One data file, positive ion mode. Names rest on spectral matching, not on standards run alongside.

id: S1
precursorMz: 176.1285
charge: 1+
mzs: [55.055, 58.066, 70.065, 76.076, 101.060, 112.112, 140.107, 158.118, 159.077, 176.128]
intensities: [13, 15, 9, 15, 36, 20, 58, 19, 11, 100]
ann: ["C4H7+", "C3H8N+", "C4H8N+", "C3H10NO+", "C5H9O2+", "C7H14N+", "C8H14NO+", "C8H16NO2+", null, "C8H18NO3+ precursor"]
ID: C8H18NO3+; most likely C8H17NO3 as [M+H]+. No structure assigned. Estimated probability 0.98. It comes off at 0.3 min.
Chance of each structure for C8H17NO3 [M+H]+: 0.33 5-(2-hydroxypropylamino)pentanoic acid, CC(O)CNCCCCC(=O)O; 0.06 5-(1-hydroxypropan-2-ylamino)pentanoic acid, CC(CO)NCCCCC(=O)O; 0.61 not listed

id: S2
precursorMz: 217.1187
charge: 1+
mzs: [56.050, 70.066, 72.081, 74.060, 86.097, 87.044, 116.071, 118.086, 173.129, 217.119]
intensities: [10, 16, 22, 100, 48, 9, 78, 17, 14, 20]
ann: ["C3H6N+", "C4H8N+", "C4H10N+", "C3H8NO+", "C5H12N+", null, "C5H10NO2+", null, null, "C9H17N2O4+ precursor"]
ID: Level 3: C9H16N2O4 | [M+H]+ | H-thr-pro-oh or isomer | C1CCC(C(=O)O)N1C(=O)C(N)C(C)O. Belongs to Organic acids and derivatives / Carboxylic acids and derivatives. It comes off at 0.3 min.

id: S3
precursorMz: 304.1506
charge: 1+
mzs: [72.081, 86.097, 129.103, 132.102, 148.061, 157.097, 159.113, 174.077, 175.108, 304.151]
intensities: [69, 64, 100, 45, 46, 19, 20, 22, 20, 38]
ann: ["C4H10N+", "C5H12N+", "C6H13N2O+", "C6H14NO2+", "C5H10NO4+", "C7H13N2O2+", "C7H15N2O2+", "C7H12NO4+", "C7H15N2O3+", "C12H22N3O6+ precursor"]
ID: C12H22N3O6+; most likely C12H21N3O6 as [M+H]+. No structure assigned. Estimated probability 0.99. It comes off at 0.4 min.

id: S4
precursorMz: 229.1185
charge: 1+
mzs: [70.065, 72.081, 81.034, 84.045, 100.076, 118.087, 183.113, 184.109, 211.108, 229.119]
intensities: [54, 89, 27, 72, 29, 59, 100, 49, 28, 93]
ann: ["C4H8N+", "C4H10N+", "C5H5O+", "C4H6NO+", "C5H10NO+", "C5H12NO2+", "C9H15N2O2+", null, "C10H15N2O3+", "C10H17N2O4+ precursor"]
ID: C10H17N2O4+; most likely C10H16N2O4 as [M+H]+. No structure assigned. Likely class: Carboxylic acids and derivatives. Estimated probability 0.72. It comes off at 0.4 min.
Chance of each structure for C10H16N2O4 [M+H]+: 0.19 Pyroglutamylvaline, CC(C)C(NC(=O)C1CCC(=O)N1)C(=O)O; 0.03 3-(3,6-dioxo-5-propan-2-ylpiperazin-2-yl)propanoic acid, CC(C)C1NC(=O)C(CCC(=O)O)NC1=O; 0.78 not listed

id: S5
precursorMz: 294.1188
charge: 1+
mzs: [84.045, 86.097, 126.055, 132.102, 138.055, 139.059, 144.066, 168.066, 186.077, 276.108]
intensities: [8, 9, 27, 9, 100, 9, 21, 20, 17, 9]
ann: ["C4H6NO+", null, "C6H8NO2+", null, "C7H8NO2+", null, "C6H10NO3+", "C8H10NO3+", "C8H12NO4+", "C11H18NO7+"]
ID: C11H19NO8, seen as [M+H]+. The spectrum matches N-Acetylmuramic Acid, CC(=O)NC1C(O)OC(CO)C(O)C1OC(C)C(=O)O (MSI level 2). Isomers are not excluded. (Organic oxygen compounds > Organooxygen compounds). It comes off at 0.4 min.

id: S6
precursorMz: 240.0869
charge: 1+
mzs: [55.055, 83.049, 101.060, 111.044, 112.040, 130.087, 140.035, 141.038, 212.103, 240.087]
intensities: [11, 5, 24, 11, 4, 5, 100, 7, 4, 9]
ann: ["C4H7+", "C5H7O+", "C5H9O2+", "C6H7O2+", null, null, "C6H6NO3+", null, null, "C11H14NO5+ precursor"]
ID: C11H14NO5+; most likely C11H13NO5 as [M+H]+. No structure assigned. Likely class: Pyridines and derivatives. Estimated probability 0.96. It comes off at 0.4 min.

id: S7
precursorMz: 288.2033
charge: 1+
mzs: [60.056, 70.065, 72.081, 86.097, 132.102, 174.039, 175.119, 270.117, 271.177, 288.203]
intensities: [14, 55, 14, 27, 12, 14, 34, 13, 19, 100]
ann: [null, "C4H8N+", "C4H10N+", "C5H12N+", null, null, "C6H15N4O2+", null, "C12H23N4O3+", "C12H26N5O3+ precursor"]
ID: Tentative: 2-(2-amino-5-carbamimidamidopentanamido)-3-methylpentanoic acid (C12H25N5O3, [M+H]+), NC(N)=NCCCC(N)C(=O)NC(C(=O)O)C(C)CC, or a close isomer. Could also be isoleucylarginine (CCC(C)C(N)C(=O)NC(CCCN=C(N)N)C(=O)O). Class: Carboxylic acids and derivatives. It comes off at 0.4 min.

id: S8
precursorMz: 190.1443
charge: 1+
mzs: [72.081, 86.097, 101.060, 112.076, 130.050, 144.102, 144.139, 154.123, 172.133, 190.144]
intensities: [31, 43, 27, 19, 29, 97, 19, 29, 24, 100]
ann: ["C4H10N+", "C5H12N+", "C5H9O2+", "C6H10NO+", null, "C7H14NO2+", "C8H18NO+", "C9H16NO+", "C9H18NO2+", "C9H20NO3+ precursor"]
ID: C9H20NO3+; most likely C9H19NO3 as [M+H]+. No structure assigned. Estimated probability 0.92. It comes off at 0.4 min.

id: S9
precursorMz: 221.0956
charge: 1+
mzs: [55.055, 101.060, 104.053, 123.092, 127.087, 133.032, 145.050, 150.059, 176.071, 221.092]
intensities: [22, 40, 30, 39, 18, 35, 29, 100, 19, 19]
ann: ["C4H7+", "C5H9O2+", "C4H10NS+", "C7H11N2+", "C6H11N2O+", "C5H9O2S+", null, "C5H12NO2S+", null, null]
ID: C8H17N2O3S+; most likely C8H16N2O3S as [M+H]+. No structure assigned. Likely class: Carboxylic acids and derivatives. Estimated probability 0.94. It comes off at 0.4 min.
Chance of each structure for C8H16N2O3S [M+H]+: 0.30 Alanyl-methionine, CSCCC(NC(=O)C(C)N)C(=O)O; 0.70 not listed

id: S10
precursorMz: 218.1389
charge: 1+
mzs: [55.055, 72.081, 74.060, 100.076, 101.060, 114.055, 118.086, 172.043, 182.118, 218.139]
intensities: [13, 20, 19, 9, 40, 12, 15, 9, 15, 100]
ann: ["C4H7+", "C4H10N+", "C3H8NO+", "C5H10NO+", "C5H9O2+", "C5H8NO2+", "C5H12NO2+", null, "C10H16NO2+", "C10H20NO4+ precursor"]
ID: Composition C10H20NO4+; not identified further. Estimated probability 1.00. It comes off at 0.4 min.

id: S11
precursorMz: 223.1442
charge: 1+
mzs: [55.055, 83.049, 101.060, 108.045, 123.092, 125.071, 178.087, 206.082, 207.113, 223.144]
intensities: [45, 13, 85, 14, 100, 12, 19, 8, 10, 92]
ann: ["C4H7+", "C5H7O+", "C5H9O2+", "C6H6NO+", "C7H11N2+", "C6H9N2O+", "C10H12NO2+", null, "C11H15N2O2+", "C12H19N2O2+ precursor"]
ID: Composition C12H19N2O2+; not identified further. Estimated probability 0.96. It comes off at 0.4 min.

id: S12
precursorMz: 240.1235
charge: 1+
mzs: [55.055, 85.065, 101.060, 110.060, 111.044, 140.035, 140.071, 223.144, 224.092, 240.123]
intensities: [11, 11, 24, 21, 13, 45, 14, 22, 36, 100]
ann: ["C4H7+", "C5H9O+", "C5H9O2+", "C6H8NO+", "C6H7O2+", "C6H6NO3+", "C7H10NO2+", null, "C11H14NO4+", "C12H18NO4+ precursor"]
ID: C12H18NO4+; most likely C12H17NO4 as [M+H]+. No structure assigned. Estimated probability 0.75. It comes off at 0.4 min.

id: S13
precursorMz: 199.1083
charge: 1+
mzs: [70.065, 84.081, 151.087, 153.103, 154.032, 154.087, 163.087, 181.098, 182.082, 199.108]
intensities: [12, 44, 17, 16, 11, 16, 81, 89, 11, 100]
ann: ["C4H8N+", "C5H10N+", "C8H11N2O+", "C8H13N2O+", null, "C8H12NO2+", "C9H11N2O+", "C9H13N2O2+", "C9H12NO3+", "C9H15N2O3+ precursor"]
ID: C9H15N2O3+; most likely C9H14N2O3 as [M+H]+. No structure assigned. Estimated probability 0.89. It comes off at 0.4 min.
Chance of each structure for C9H14N2O3 [M+H]+: 0.08 2-Methyl-3-(2',3',4'-trihydroxybutyl)pyrazine, Cc1nccnc1CC(O)C(O)CO; 0.04 4-(6-methylpyrazin-2-yl)butane-1,2,3-triol, Cc1cncc(CC(O)C(O)CO)n1; 0.88 not listed

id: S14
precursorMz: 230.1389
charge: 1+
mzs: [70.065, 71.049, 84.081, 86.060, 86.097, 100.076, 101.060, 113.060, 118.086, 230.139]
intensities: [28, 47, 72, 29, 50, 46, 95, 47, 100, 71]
ann: ["C4H8N+", "C4H7O+", "C5H10N+", "C4H8NO+", "C5H12N+", "C5H10NO+", "C5H9O2+", "C6H9O2+", "C5H12NO2+", "C11H20NO4+ precursor"]
ID: C11H20NO4+; most likely C11H19NO4 as [M+H]+. No structure assigned. Likely class: Carboxylic acids and derivatives. Estimated probability 0.97. It comes off at 0.5 min.
Chance of each structure for C11H19NO4 [M+H]+: 0.16 3-methyl-2-(5-oxohexanoylamino)butanoic acid, CC(=O)CCCC(=O)NC(C(=O)O)C(C)C; 0.11 CCCC(=O)CC(=O)NC(C(=O)O)C(C)C (in silico); 0.73 not listed

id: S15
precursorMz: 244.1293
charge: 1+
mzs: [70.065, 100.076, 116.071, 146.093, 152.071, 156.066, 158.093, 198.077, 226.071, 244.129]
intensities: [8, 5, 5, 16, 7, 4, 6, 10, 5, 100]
ann: ["C4H8N+", "C5H10NO+", "C5H10NO2+", "C5H12N3O2+", "C8H10NO2+", "C7H10NO3+", "C6H12N3O2+", "C9H12NO4+", null, "C10H18N3O4+ precursor"]
ID: Composition C10H18N3O4+; not identified further. Estimated probability 0.99. It comes off at 0.5 min.

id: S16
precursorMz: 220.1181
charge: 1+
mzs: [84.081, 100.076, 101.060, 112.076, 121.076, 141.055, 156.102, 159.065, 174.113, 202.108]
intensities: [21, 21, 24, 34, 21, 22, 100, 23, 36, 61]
ann: ["C5H10N+", "C5H10NO+", "C5H9O2+", "C6H10NO+", null, "C7H9O3+", "C8H14NO2+", "C7H11O4+", "C8H16NO3+", "C9H16NO4+"]
ID: C9H18NO5+; most likely C9H17NO5 as [M+H]+. No structure assigned. Estimated probability 0.95. It comes off at 0.5 min.

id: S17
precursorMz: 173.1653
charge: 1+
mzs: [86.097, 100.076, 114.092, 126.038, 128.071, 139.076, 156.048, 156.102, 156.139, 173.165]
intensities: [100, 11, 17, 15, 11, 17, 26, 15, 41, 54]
ann: ["C5H12N+", "C5H10NO+", "C6H12NO+", null, null, null, null, null, "C9H18NO+", "C9H21N2O+ precursor"]
ID: C9H21N2O+; most likely C9H20N2O as [M+H]+. No structure assigned. Estimated probability 0.92. It comes off at 0.5 min.

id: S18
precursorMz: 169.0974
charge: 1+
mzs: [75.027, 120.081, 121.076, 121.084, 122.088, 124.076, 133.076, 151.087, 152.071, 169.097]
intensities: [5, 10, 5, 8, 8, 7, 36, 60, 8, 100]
ann: [null, null, "C7H9N2+", null, null, "C7H10NO+", "C8H9N2+", "C8H11N2O+", "C8H10NO2+", "C8H13N2O2+ precursor"]
ID: Composition C8H13N2O2+; not identified further. Estimated probability 1.00. It comes off at 0.5 min.

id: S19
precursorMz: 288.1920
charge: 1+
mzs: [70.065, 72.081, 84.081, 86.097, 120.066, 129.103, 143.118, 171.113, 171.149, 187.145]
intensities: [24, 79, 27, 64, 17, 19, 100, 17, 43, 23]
ann: ["C4H8N+", "C4H10N+", "C5H10N+", "C5H12N+", "C4H10NO3+", "C6H13N2O+", "C7H15N2O+", "C8H15N2O2+", "C9H19N2O+", "C9H19N2O2+"]
ID: C13H26N3O4+; most likely C13H25N3O4 as [M+H]+. No structure assigned. Estimated probability 0.97. It comes off at 0.5 min.

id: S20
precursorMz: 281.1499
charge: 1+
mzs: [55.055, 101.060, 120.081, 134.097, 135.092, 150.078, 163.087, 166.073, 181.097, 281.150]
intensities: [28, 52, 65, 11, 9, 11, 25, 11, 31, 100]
ann: ["C4H7+", "C5H9O2+", "C8H10N+", "C9H12N+", "C8H11N2+", null, "C9H11N2O+", null, "C9H13N2O2+", "C14H21N2O4+ precursor"]
ID: Ion formula probably C14H21N2O4+. This ion alone may not settle the call. Estimated probability 0.73. It comes off at 0.5 min.

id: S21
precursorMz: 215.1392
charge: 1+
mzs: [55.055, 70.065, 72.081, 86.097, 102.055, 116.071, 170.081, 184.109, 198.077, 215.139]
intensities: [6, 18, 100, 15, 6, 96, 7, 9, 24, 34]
ann: ["C4H7+", "C4H8N+", "C4H10N+", "C5H12N+", null, "C5H10NO2+", "C8H12NO3+", null, null, "C10H19N2O3+ precursor"]
ID: [M+H]+ of C10H18N2O3. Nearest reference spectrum Valylproline, CC(C)C(N)C(=O)N1CCCC1C(=O)O; the fit is partial, so an isomer is as likely. Class: Carboxylic acids and derivatives. It comes off at 0.5 min.

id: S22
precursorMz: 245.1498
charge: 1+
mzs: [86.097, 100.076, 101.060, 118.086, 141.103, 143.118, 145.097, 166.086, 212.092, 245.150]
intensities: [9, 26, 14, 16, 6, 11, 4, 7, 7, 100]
ann: ["C5H12N+", "C5H10NO+", "C5H9O2+", "C5H12NO2+", "C7H13N2O+", "C7H15N2O+", "C6H13N2O2+", "C9H12NO2+", null, "C11H21N2O4+ precursor"]
ID: Composition C11H21N2O4+; not identified further. Likely class: Carboxylic acids and derivatives. Estimated probability 0.99. It comes off at 0.5 min.

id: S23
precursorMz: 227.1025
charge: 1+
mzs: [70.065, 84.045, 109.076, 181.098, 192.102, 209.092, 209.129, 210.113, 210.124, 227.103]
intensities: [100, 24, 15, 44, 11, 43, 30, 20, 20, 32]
ann: ["C4H8N+", "C4H6NO+", "C6H9N2+", "C9H13N2O2+", null, "C10H13N2O3+", null, null, null, "C10H15N2O4+ precursor"]
ID: Composition C10H15N2O4+; not identified further. Likely class: Carboxylic acids and derivatives. Estimated probability 1.00. It comes off at 0.5 min.

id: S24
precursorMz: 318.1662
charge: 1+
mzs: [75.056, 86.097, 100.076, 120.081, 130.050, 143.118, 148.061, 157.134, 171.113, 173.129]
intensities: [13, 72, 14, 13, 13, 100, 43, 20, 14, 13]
ann: ["C2H7N2O+", "C5H12N+", "C5H10NO+", "C8H10N+", "C5H8NO3+", "C7H15N2O+", "C5H10NO4+", "C8H17N2O+", "C8H15N2O2+", "C8H17N2O2+"]
ID: C13H24N3O6+; most likely C13H23N3O6 as [M+H]+. No structure assigned. Likely class: Polypeptides. Estimated probability 0.97. It comes off at 0.5 min.

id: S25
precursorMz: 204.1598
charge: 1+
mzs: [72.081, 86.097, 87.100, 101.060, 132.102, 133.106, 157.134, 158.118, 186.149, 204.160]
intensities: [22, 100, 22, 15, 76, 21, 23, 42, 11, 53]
ann: ["C4H10N+", "C5H12N+", null, "C5H9O2+", "C6H14NO2+", null, null, "C8H16NO2+", "C10H20NO2+", "C10H22NO3+ precursor"]
ID: C10H22NO3+; most likely C10H21NO3 as [M+H]+. No structure assigned. Estimated probability 0.93. It comes off at 0.5 min.

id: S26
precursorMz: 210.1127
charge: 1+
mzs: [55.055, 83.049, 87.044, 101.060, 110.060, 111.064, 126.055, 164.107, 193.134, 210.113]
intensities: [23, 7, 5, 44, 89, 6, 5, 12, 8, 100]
ann: ["C4H7+", "C5H7O+", "C4H7O2+", "C5H9O2+", "C6H8NO+", null, "C6H8NO2+", "C10H14NO+", null, "C11H16NO3+ precursor"]
ID: Composition C11H16NO3+; not identified further. Estimated probability 0.99. It comes off at 0.5 min.

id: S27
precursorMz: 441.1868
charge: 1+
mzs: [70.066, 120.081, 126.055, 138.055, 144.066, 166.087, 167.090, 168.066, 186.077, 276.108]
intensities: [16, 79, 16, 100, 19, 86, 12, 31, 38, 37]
ann: ["C4H8N+", "C8H10N+", "C6H8NO2+", "C7H8NO2+", "C6H10NO3+", "C9H12NO2+", null, "C8H10NO3+", "C8H12NO4+", "C11H18NO7+"]
ID: C20H29N2O9+; most likely C20H28N2O9 as [M+H]+. No structure assigned. Estimated probability 0.96. It comes off at 0.5 min.

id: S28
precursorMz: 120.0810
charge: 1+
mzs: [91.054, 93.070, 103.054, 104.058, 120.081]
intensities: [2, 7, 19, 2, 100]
ann: ["C7H7+", "C7H9+", "C8H7+", null, "C8H10N+ precursor"]
ID: Composition C8H10N+; not identified further. Estimated probability 1.00. It comes off at 0.5 min.

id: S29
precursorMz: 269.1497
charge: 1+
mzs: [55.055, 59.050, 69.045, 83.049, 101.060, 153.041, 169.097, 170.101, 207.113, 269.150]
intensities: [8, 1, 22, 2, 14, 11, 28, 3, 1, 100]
ann: ["C4H7+", "C3H7O+", "C3H5N2+", "C5H7O+", "C5H9O2+", null, "C8H13N2O2+", null, "C11H15N2O2+", "C13H21N2O4+ precursor"]
ID: Ion formula probably C13H21N2O4+. Estimated probability 0.69. It comes off at 0.5 min.
Chance of each structure for C13H21N2O4 [M]+: 0.17 O=C(O)CCCCn1cc[n+](CCCCC(=O)O)c1 (in silico); 0.83 not listed

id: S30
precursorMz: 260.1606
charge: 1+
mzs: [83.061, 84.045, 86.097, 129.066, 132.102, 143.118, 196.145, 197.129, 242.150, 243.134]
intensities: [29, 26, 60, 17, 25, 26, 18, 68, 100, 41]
ann: ["C4H7N2+", "C4H6NO+", "C5H12N+", "C5H9N2O2+", "C6H14NO2+", "C7H15N2O+", "C10H18N3O+", "C10H17N2O2+", "C11H20N3O3+", "C11H19N2O4+"]
ID: C11H22N3O4+; most likely C11H21N3O4 as [M+H]+. No structure assigned. Likely class: Carboxylic acids and derivatives. Estimated probability 0.99. It comes off at 0.6 min.
Chance of each structure for C11H21N3O4 [M+H]+: 0.10 Gln-Ile, CCC(C)C(NC(=O)C(N)CCC(N)=O)C(=O)O; 0.06 Gln-Leu, CC(C)CC(NC(=O)C(N)CCC(N)=O)C(=O)O; 0.84 not listed

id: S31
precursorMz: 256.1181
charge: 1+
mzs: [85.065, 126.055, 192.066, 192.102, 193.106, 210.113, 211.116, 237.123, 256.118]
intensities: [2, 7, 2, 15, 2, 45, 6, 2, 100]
ann: ["C5H9O+", "C6H8NO2+", null, "C11H14NO2+", null, "C11H16NO3+", null, null, "C12H18NO5+ precursor"]
ID: C12H18NO5+; most likely C12H17NO5 as [M+H]+. No structure assigned. Likely class: Carboxylic acids and derivatives. Estimated probability 0.91. It comes off at 0.6 min.

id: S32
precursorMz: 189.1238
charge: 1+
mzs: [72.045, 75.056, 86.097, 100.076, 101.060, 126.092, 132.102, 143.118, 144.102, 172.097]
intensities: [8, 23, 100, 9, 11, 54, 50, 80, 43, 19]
ann: ["C3H6NO+", "C2H7N2O+", "C5H12N+", "C5H10NO+", "C5H9O2+", "C7H12NO+", "C6H14NO2+", "C7H15N2O+", "C7H14NO2+", "C8H14NO3+"]
ID: C8H17N2O3+; most likely C8H16N2O3 as [M+H]+. No structure assigned. Likely class: Carboxylic acids and derivatives. Estimated probability 0.97. It comes off at 0.6 min.
Chance of each structure for C8H16N2O3 [M+H]+: 0.21 Gly-Ile, CCC(C)C(NC(=O)CN)C(=O)O; 0.04 Gly-Leu, CC(C)CC(NC(=O)CN)C(=O)O; 0.75 not listed

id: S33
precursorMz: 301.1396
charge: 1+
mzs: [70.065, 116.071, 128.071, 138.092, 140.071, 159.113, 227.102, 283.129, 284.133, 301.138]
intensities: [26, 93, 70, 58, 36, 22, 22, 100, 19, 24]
ann: ["C4H8N+", "C5H10NO2+", "C6H10NO2+", "C8H12NO+", "C7H10NO2+", "C7H15N2O2+", "C10H15N2O4+", "C13H19N2O5+", null, "C13H21N2O6+ precursor"]
ID: C13H21N2O6+; most likely C13H20N2O6 as [M+H]+. No structure assigned. Estimated probability 0.89. It comes off at 0.6 min.

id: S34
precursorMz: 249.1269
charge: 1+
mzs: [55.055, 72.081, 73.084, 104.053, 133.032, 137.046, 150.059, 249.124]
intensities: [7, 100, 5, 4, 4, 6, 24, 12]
ann: ["C4H7+", "C4H10N+ valine immonium", null, "C4H10NS+", "C5H9O2S+ from *C(CCSC)C(=O)O", null, "C5H12NO2S+ from *NC(CCSC)C(=O)O", "C10H21N2O3S+ precursor"]
ID: Level 2: C10H20N2O3S | [M+H]+ | O=C(NC(CCSC)C(=O)O)C(N)C(C)C. Compound class: Organic acids and derivatives > Carboxylic acids and derivatives. It comes off at 0.6 min.

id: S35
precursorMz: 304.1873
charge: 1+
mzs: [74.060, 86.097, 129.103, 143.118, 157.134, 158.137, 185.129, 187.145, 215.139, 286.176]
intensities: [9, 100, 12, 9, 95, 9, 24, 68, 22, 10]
ann: ["C3H8NO+", "C5H12N+", "C6H13N2O+", "C7H15N2O+", "C8H17N2O+", null, "C9H17N2O2+", "C9H19N2O2+", "C10H19N2O3+", "C13H24N3O4+"]
ID: C13H26N3O5+; most likely C13H25N3O5 as [M+H]+. No structure assigned. Likely class: Polypeptides. Estimated probability 0.98. It comes off at 0.6 min.
Chance of each structure for C13H25N3O5 [M+H]+: 0.24 Ile-Ala-Thr, CCC(C)C(N)C(=O)NC(C)C(=O)NC(C(=O)O)C(C)O; 0.06 Leu-Ala-Thr, CC(C)CC(N)C(=O)NC(C)C(=O)NC(C(=O)O)C(C)O; 0.70 not listed

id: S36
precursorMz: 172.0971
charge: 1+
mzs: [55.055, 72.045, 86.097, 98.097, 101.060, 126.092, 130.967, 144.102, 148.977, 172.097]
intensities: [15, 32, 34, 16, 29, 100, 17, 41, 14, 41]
ann: ["C4H7+", "C3H6NO+", "C5H12N+", "C6H12N+", "C5H9O2+", "C7H12NO+", null, "C7H14NO2+", null, "C8H14NO3+ precursor"]
ID: Composition C8H14NO3+; not identified further. Estimated probability 0.99. It comes off at 0.6 min.

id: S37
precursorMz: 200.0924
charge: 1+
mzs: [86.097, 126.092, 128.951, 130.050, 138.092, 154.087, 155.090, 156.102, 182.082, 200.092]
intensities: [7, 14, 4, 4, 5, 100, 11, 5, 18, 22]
ann: ["C5H12N+", "C7H12NO+", null, "C5H8NO3+", "C8H12NO+", "C8H12NO2+", null, "C8H14NO2+", "C9H12NO3+", "C9H14NO4+ precursor"]
ID: Ion formula probably C9H14NO4+. Estimated probability 0.89. It comes off at 0.6 min.

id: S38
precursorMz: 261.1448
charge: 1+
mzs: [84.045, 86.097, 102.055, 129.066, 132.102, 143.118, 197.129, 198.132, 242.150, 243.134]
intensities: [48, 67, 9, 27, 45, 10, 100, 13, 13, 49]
ann: ["C4H6NO+", "C5H12N+", "C4H8NO2+", "C5H9N2O2+", "C6H14NO2+", "C7H15N2O+", "C10H17N2O2+", null, null, "C11H19N2O4+"]
ID: C11H21N2O5+; most likely C11H20N2O5 as [M+H]+. No structure assigned. Likely class: Carboxylic acids and derivatives. Estimated probability 0.99. It comes off at 0.6 min.
Chance of each structure for C11H20N2O5 [M+H]+: 0.43 glutamylisoleucine, CCC(C)C(NC(=O)C(N)CCC(=O)O)C(=O)O; 0.03 Glu-Leu, CC(C)CC(NC(=O)C(N)CCC(=O)O)C(=O)O; 0.03 gamma-Glu-Ile, CCC(C)C(NC(=O)CCC(N)C(=O)O)C(=O)O; 0.51 not listed

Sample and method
Source: Homo sapiens
Mass spectrometer: Q Exactive
Preparation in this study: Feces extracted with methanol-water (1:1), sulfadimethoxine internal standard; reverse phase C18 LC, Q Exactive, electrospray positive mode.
This injection: extract: methanol-water (1:1); material form: aqueous; method: Q Exactive, C18 reverse phase, positive mode; material: feces; treatment: vegan diet
Title: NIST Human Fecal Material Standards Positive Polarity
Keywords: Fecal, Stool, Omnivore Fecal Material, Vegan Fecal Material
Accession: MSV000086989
